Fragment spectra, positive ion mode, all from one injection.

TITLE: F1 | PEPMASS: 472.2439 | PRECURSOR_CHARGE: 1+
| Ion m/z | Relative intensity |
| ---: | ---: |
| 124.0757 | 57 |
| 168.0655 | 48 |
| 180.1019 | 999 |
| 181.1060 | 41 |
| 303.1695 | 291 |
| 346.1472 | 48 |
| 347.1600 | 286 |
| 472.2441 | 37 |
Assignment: No confident match or formula. Retention time: 3.8 min.

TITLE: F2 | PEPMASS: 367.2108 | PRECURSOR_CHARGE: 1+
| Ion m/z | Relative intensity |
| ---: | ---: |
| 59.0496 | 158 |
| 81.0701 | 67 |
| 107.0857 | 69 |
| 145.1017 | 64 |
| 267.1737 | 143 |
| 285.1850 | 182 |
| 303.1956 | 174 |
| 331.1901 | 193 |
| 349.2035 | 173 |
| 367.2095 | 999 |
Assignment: Peaks explained: 331.1901 C20H27O4+, 303.1956 C19H27O3+, 285.1850 C19H25O2+, 267.1737 C19H23O+, 107.0857 C8H11+, 59.0496 C3H7O+. Ion formula C20H31O6+; adduct and structure open. (p = 0.96). Retention time: 3.8 min.

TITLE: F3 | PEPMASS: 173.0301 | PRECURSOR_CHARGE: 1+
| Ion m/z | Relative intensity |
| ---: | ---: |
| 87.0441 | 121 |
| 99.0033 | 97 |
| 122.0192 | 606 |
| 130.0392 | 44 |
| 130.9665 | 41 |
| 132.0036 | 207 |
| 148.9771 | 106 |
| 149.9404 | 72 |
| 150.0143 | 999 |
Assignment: Unassigned. Retention time: 4.0 min.

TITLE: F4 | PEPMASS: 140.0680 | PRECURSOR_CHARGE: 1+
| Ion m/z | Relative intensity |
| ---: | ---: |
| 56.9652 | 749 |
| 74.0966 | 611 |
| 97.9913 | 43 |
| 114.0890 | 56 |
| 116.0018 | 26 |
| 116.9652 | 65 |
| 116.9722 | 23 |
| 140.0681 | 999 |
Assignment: Not annotated. Retention time: 4.1 min.

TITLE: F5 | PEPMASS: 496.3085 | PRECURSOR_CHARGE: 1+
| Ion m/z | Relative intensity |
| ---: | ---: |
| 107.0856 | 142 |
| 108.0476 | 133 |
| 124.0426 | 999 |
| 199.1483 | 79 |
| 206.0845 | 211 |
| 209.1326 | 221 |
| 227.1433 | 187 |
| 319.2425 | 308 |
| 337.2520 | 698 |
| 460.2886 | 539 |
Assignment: Ion formula C27H46NO5S+; adduct and structure open. Likely class: Steroids and steroid derivatives. (p = 0.99). Retention time: 4.1 min.

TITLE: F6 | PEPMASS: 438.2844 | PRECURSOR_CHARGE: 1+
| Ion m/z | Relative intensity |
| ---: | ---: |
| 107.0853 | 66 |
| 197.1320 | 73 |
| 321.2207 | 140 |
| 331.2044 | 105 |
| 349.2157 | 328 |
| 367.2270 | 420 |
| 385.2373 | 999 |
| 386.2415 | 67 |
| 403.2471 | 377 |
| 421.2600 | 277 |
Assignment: Likely formula C24H36O6 ([M+NH4]+, ion C24H40NO6+). Likely class: Steroids and steroid derivatives. (p = 0.98). Retention time: 4.2 min.

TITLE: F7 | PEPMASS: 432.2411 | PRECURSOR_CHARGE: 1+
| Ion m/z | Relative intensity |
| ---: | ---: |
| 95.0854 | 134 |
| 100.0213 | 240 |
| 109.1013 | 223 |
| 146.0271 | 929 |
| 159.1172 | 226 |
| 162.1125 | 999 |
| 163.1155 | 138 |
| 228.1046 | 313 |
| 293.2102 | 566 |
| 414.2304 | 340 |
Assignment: Best ion formula, uncertain: C21H38NO6S+. (p = 0.53). Retention time: 4.3 min.

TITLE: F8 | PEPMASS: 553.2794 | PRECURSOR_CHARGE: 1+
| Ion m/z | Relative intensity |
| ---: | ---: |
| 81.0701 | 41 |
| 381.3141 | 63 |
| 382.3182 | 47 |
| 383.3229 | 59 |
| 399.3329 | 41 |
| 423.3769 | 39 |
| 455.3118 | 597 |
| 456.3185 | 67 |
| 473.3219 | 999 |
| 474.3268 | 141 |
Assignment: Fragment formulas: 473.3219 C27H46NaO5+, 455.3118 C27H44NaO4+, 381.3141 C25H42NaO+. Likely formula C27H46O8S ([M+Na]+, ion C27H46NaO8S+). (p = 0.96). Retention time: 4.4 min.

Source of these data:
Source: Mus musculus
Mass spectrometer: Q Exactive
Preparation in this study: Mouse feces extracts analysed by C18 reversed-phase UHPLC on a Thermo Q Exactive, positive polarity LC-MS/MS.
Genotype: wild type
Medium: high-fat diet
Material: feces
Project: SEED - Fpr1
Accession: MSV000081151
